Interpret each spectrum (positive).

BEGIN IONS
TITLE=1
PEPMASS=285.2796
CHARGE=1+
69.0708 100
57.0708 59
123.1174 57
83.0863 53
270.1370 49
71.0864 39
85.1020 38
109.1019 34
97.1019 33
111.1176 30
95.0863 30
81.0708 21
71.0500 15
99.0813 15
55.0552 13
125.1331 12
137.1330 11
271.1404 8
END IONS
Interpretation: Main product ions: 123.1174 C9H15+, 85.1020 C6H13+, 83.0863 C6H11+, 71.0864 C5H11+, 69.0708 C5H9+, 57.0708 C4H9+. Ion C18H37O2+, likely [M+H]+ of C18H36O2; structure open. Eluted at 34.9 min.

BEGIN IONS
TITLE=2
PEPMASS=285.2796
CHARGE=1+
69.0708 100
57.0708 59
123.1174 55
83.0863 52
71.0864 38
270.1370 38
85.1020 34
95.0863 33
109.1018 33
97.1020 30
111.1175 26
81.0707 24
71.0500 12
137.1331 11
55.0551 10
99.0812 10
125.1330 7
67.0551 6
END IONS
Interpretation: Fragments: 123.1174 C9H15+, 83.0863 C6H11+, 69.0708 C5H9+, 57.0708 C4H9+. Ion C18H37O2+, likely [M+H]+ of C18H36O2; structure open. Eluted at 34.9 min.

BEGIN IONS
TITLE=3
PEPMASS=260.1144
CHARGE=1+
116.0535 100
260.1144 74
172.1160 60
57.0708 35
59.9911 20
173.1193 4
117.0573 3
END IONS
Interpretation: Peaks explained: 172.1160 C9H18NS+, 116.0535 C5H10NS+. Best formula C12H21NOS2 as [M+H]+; not identified further. Eluted at 35.3 min.

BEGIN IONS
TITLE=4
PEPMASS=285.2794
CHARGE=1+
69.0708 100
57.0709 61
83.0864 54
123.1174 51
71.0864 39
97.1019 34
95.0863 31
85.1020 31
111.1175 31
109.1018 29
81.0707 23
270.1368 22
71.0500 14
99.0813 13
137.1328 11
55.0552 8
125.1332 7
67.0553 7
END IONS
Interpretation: Main product ions: 69.0708 C5H9+, 57.0709 C4H9+. Ion C18H37O2+, likely [M+H]+ of C18H36O2; structure open. Eluted at 35.0 min.

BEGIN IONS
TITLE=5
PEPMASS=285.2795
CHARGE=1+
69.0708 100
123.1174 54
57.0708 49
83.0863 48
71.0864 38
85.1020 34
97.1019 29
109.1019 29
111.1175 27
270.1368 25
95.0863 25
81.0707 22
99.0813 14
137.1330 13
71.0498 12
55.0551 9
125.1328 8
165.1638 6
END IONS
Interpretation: Fragment formulas: 123.1174 C9H15+, 69.0708 C5H9+. Ion C18H37O2+, likely [M+H]+ of C18H36O2; structure open. Eluted at 35.0 min.

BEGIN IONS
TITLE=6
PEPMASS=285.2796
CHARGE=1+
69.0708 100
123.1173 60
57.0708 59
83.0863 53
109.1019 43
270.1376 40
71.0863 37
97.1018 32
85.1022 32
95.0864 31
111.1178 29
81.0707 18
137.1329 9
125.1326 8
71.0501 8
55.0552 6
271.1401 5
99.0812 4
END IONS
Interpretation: Peaks explained: 123.1173 C9H15+, 69.0708 C5H9+. Ion C18H37O2+, likely [M+H]+ of C18H36O2; structure open. Eluted at 34.9 min.

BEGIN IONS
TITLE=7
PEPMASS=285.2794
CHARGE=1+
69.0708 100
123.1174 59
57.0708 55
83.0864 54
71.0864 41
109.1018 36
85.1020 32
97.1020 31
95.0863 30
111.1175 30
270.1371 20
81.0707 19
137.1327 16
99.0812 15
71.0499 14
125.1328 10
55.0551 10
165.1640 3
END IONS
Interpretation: Fragments: 123.1174 C9H15+, 83.0864 C6H11+, 69.0708 C5H9+, 57.0708 C4H9+. Ion C18H37O2+, likely [M+H]+ of C18H36O2; structure open. Eluted at 35.0 min.

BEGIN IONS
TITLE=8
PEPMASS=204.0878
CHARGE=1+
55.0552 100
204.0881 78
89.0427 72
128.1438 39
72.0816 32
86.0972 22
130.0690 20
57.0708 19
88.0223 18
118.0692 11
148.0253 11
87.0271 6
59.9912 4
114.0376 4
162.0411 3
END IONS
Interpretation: Assigned ions: 128.1438 C8H18N+, 89.0427 C4H9S+, 55.0552 C4H7+. Composition C9H18NS2+; not identified further. Eluted at 35.5 min.

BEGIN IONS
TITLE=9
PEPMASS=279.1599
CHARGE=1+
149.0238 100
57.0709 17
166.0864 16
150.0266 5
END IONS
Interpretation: Main product ions: 149.0238 C8H5O3+, 57.0709 C4H9+. Ion C16H23O4+, likely [M+H]+ of C16H22O4; structure open. Eluted at 35.2 min.
Ranked candidates for C16H22O4 [M+H]+: Dibutyl phthalate, CCCCOC(=O)c1ccccc1C(=O)OCCCC 0.30; Diisobutyl phthalate, CC(C)COC(=O)c1ccccc1C(=O)OCC(C)C 0.11; other 0.59

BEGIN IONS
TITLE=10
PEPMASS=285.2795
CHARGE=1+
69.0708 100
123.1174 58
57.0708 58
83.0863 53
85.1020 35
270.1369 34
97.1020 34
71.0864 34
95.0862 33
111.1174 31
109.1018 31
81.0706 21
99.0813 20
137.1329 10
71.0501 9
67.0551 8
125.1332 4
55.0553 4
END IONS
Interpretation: Fragment formulas: 123.1174 C9H15+, 97.1020 C7H13+, 85.1020 C6H13+, 83.0863 C6H11+, 69.0708 C5H9+, 57.0708 C4H9+. Ion C18H37O2+, likely [M+H]+ of C18H36O2; structure open. Eluted at 35.1 min.

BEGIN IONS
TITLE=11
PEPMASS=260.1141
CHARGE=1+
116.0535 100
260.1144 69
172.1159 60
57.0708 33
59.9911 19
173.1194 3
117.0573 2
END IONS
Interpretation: Formula C12H21NOS2 ([M+H]+), rings plus double bonds: 3. No structure assigned. Eluted at 35.5 min.

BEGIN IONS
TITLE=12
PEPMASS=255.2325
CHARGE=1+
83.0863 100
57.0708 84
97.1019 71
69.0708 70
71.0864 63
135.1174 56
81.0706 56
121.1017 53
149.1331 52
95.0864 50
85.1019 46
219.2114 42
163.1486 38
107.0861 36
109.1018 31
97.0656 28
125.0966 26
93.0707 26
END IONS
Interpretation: Main product ions: 83.0863 C6H11+, 57.0708 C4H9+. Composition C16H31O2+; not identified further. Likely class: Fatty Acyls. Eluted at 35.3 min.

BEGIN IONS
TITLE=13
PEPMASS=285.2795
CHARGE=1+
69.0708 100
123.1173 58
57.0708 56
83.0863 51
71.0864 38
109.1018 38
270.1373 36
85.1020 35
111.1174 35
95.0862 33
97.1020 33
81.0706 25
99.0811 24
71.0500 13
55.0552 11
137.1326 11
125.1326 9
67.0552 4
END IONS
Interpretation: Assigned ions: 123.1173 C9H15+, 69.0708 C5H9+. Ion C18H37O2+, likely [M+H]+ of C18H36O2; structure open. Eluted at 35.1 min.

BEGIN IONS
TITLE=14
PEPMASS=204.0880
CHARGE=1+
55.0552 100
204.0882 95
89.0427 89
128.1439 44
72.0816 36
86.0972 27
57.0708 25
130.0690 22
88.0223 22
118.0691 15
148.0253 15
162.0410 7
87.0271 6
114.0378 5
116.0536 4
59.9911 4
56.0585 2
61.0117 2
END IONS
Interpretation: Fragments: 128.1439 C8H18N+, 89.0427 C4H9S+, 72.0816 C4H10N+, 55.0552 C4H7+. Composition C9H18NS2+; not identified further. Eluted at 35.5 min.

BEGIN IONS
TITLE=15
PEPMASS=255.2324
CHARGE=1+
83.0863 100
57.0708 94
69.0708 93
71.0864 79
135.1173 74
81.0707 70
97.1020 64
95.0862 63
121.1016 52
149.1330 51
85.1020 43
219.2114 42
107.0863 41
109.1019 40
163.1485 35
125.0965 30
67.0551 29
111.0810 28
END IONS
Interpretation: Fragment formulas: 83.0863 C6H11+, 69.0708 C5H9+, 57.0708 C4H9+. Composition C16H31O2+; not identified further. Likely class: Fatty Acyls. Eluted at 35.3 min.

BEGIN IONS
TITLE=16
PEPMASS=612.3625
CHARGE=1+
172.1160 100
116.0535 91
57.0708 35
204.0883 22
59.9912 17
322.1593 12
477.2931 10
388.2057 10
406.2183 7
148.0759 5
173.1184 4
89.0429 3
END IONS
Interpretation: Unknown. Eluted at 35.2 min.

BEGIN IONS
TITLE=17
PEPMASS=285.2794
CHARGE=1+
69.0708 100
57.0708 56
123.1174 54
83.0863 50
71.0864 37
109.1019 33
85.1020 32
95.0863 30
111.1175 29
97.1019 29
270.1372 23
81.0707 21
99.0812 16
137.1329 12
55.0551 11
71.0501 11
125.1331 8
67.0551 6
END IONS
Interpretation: Main product ions: 69.0708 C5H9+, 57.0708 C4H9+. Ion C18H37O2+, likely [M+H]+ of C18H36O2; structure open. Eluted at 34.9 min.

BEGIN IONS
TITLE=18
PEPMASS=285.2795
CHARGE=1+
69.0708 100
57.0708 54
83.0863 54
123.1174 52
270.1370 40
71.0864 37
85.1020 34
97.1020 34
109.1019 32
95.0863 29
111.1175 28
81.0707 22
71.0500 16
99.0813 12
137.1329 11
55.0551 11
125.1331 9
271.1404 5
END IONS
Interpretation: Assigned ions: 123.1174 C9H15+, 83.0863 C6H11+, 69.0708 C5H9+, 57.0708 C4H9+. Ion C18H37O2+, likely [M+H]+ of C18H36O2; structure open. Eluted at 35.0 min.

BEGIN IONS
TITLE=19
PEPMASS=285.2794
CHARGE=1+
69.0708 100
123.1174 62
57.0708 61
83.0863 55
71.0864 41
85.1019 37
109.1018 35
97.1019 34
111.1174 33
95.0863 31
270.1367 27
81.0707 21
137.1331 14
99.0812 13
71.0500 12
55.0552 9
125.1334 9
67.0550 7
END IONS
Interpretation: Fragment formulas: 123.1174 C9H15+, 69.0708 C5H9+. Ion C18H37O2+, likely [M+H]+ of C18H36O2; structure open. Eluted at 35.0 min.

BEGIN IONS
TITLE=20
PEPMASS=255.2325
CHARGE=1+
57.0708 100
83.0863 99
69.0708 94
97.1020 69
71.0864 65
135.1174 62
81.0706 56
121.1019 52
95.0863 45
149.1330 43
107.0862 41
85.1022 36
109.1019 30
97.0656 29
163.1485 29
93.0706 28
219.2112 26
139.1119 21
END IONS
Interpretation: Peaks explained: 83.0863 C6H11+, 69.0708 C5H9+, 57.0708 C4H9+. Composition C16H31O2+; not identified further. Eluted at 35.3 min.

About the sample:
Source given for the study: environmental samples
Study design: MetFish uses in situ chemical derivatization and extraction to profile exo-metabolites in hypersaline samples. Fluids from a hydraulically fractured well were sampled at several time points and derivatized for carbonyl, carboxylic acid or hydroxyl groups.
Run details: method: hydroxyl derivatization
Data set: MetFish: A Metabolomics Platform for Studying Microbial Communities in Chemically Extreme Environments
